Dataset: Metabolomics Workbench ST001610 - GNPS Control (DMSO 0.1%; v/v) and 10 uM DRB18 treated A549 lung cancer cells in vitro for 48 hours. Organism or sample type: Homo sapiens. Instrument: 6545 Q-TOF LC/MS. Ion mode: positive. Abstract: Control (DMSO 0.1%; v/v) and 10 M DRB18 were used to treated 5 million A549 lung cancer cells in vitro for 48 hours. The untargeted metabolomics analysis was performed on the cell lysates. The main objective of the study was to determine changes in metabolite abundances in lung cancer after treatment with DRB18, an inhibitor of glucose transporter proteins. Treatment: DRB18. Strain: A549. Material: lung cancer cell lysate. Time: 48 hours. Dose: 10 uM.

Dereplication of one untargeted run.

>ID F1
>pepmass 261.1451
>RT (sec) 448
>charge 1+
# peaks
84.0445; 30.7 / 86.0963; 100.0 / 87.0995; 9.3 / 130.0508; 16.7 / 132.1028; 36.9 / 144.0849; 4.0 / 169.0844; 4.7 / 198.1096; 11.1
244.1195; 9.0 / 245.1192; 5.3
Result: C11H20N2O5, seen as [M+H]+. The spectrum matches gamma-Glutamylleucine, CC(C)CC(NC(=O)CCC(N)C(=O)O)C(=O)O (MSI level 2). A positional isomer or stereoisomer could give the same spectrum.
Peaks:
  m/z 84.0445 C4H6NO+
  m/z 86.0963 C5H12N+

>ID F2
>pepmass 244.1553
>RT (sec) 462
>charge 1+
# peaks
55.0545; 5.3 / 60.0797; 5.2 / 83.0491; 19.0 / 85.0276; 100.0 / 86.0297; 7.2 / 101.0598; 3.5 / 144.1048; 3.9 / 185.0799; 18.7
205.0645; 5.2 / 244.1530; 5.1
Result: C12H22NO4, seen as [M]+: CAR 5:1.
Peaks:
  m/z 55.0545 C4H7+
  m/z 60.0797 C3H10N+
  m/z 83.0491 C5H7O+
  m/z 85.0276 C4H5O2+
  m/z 101.0598 C5H9O2+
  m/z 185.0799 C9H13O4+ loss of C3H9N
  m/z 244.1530 precursor

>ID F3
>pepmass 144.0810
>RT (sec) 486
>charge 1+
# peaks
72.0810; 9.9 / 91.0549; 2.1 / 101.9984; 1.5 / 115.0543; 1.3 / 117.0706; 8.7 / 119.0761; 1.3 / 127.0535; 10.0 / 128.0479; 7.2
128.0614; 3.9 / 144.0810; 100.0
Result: Composition C10H10N+; not identified further. Confidence 1.00.
Peaks:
  m/z 91.0549 C7H7+ loss of C3H3N
  m/z 115.0543 C9H7+ loss of CH3N
  m/z 117.0706 C9H9+ loss of HCN
  m/z 127.0535 C10H7+ loss of NH3
  m/z 128.0614 C10H8+•
  m/z 144.0810 precursor

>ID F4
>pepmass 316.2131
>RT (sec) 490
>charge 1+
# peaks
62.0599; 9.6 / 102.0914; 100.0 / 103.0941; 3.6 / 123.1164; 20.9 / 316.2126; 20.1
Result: Likely formula C16H29NO5 ([M+H]+, ion C16H30NO5+). Likely class: Fatty Acyls. Confidence 0.91.
Peaks:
  m/z 62.0599 C2H8NO+
  m/z 102.0914 C5H12NO+
  m/z 123.1164 C9H15+
  m/z 316.2126 precursor
Candidates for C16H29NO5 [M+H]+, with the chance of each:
  COC(=O)CCC(=O)OCCN1C(C)(C)CC(O)CC1(C)C: 0.11
  CC1(C)CC(OC(=O)CCCC(=O)O)CC(C)(C)N1CCO (in silico): 0.03
  COC(=O)CCC(=O)OC1CC(C)(C)N(CCO)C(C)(C)C1 (in silico): 0.03
  none of these: 0.83

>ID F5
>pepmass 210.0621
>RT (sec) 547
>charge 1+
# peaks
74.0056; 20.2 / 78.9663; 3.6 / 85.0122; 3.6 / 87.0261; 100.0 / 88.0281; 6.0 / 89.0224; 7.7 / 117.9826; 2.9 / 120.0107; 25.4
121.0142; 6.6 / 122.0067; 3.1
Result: Likely formula C7H15NO2S2 ([M+H]+, ion C7H16NO2S2+). Confidence 0.95.
Peaks:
  m/z 74.0056 C2H4NS+
  m/z 87.0261 C4H7S+
  m/z 120.0107 C3H6NO2S+ loss of C4H10S
Candidates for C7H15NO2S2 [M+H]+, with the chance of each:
  2-amino-3-(butyldisulfanyl)propanoic acid, CCCCSSCC(N)C(=O)O: 0.38
  2-amino-3-(3-methylsulfanylpropylsulfanyl)propanoic acid, CSCCCSCC(N)C(=O)O: 0.12
  CC(C)CSSCC(N)C(=O)O (in silico): 0.06
  none of these: 0.44

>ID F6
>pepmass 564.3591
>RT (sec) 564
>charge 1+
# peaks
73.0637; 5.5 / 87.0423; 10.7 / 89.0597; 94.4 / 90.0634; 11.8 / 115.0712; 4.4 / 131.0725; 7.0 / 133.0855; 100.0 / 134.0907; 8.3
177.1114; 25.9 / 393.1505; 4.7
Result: dodecaethylene glycol, OCCOCCOCCOCCOCCOCCOCCOCCOCCOCCOCCOCCO; C24H50O13, [M+NH4]+. No standard was run. Confidence 0.94.
Peaks:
  m/z 73.0637 C4H9O+
  m/z 89.0597 C4H9O2+
  m/z 133.0855 C6H13O3+
  m/z 177.1114 C8H17O4+
Candidates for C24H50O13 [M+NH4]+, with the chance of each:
  dodecaethylene glycol, OCCOCCOCCOCCOCCOCCOCCOCCOCCOCCOCCOCCO: 0.94
  none of these: 0.06

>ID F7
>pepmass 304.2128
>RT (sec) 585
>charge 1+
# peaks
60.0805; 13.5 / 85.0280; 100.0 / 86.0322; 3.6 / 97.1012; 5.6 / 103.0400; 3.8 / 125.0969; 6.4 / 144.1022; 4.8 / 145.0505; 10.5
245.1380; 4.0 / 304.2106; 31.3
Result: Level 3: CAR 8:0;O | C15H29NO5 | [M+H]+.
Peaks:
  m/z 60.0805 C3H10N+
  m/z 85.0280 C4H5O2+
  m/z 97.1012 C7H13+
  m/z 144.1022 C7H14NO2+
  m/z 245.1380 C12H21O5+ loss of C3H9N
  m/z 304.2106 precursor

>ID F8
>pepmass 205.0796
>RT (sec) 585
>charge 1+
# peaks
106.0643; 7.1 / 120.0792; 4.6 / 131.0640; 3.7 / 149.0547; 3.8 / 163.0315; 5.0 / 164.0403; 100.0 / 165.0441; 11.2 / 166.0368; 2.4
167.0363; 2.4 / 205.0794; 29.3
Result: Likely formula C11H12N2S ([M+H]+, ion C11H13N2S+). Confidence 0.91.
Peaks:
  m/z 106.0643 C7H8N+ loss of C4H5NS
  m/z 163.0315 C8H7N2S+ loss of C3H6
  m/z 164.0403 C8H8N2S+•
  m/z 205.0794 precursor

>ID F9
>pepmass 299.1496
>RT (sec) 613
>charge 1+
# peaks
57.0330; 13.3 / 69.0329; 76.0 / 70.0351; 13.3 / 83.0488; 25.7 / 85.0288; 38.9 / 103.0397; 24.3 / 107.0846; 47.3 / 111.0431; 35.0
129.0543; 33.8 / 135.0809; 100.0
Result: Likely formula C15H22O6 ([M+H]+, ion C15H23O6+). Confidence 0.97.
Peaks:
  m/z 57.0330 C3H5O+
  m/z 69.0329 C4H5O+
  m/z 83.0488 C5H7O+
  m/z 85.0288 C4H5O2+
  m/z 103.0397 C4H7O3+
  m/z 107.0846 C8H11+
  m/z 111.0431 C6H7O2+
  m/z 129.0543 C6H9O3+
  m/z 135.0809 C9H11O+
Candidates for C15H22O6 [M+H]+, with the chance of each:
  Cc1ccc(C2OCC(O)C(C(O)C(O)CO)O2)cc1C: 0.14
  Cc1ccc(C2OC(CO)C(O)C(C(O)CO)O2)cc1C: 0.11
  Cc1ccc(C2OCC(O)C(C(O)C(O)CO)O2)c(C)c1: 0.05
  none of these: 0.70

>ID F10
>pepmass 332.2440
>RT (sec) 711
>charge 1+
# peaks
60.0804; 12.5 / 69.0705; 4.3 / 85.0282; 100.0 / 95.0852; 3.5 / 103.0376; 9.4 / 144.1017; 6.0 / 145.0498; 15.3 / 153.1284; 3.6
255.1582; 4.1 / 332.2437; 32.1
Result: acylcarnitine; CAR 10:0;O; C17H33NO5; [M+H]+.
Peaks:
  m/z 60.0804 C3H10N+
  m/z 69.0705 C5H9+
  m/z 85.0282 C4H5O2+
  m/z 144.1017 C7H14NO2+
  m/z 145.0498 C6H9O4+
  m/z 255.1582 C14H23O4+ loss of C3H11NO
  m/z 332.2437 precursor

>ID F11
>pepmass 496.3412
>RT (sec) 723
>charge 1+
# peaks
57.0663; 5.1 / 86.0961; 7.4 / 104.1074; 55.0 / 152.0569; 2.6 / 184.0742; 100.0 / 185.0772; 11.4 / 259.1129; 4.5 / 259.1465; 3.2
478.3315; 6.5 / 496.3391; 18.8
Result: Lipid: LPC 16:0 (C24H50NO7P, [M+H]+).
Peaks:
  m/z 86.0961 C5H12N+
  m/z 104.1074 C5H14NO+
  m/z 496.3391 precursor

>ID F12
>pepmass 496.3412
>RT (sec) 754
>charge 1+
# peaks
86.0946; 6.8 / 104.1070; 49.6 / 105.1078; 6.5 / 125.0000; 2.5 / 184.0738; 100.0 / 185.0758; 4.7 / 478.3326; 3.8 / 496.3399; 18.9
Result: Fragments are those of a lysophosphatidylcholine. Mass fits LPC 16:0, C24H50NO7P, as [M+H]+.
Peaks:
  m/z 104.1070 C5H14NO+
  m/z 184.0738 C5H15NO4P+
  m/z 496.3399 precursor
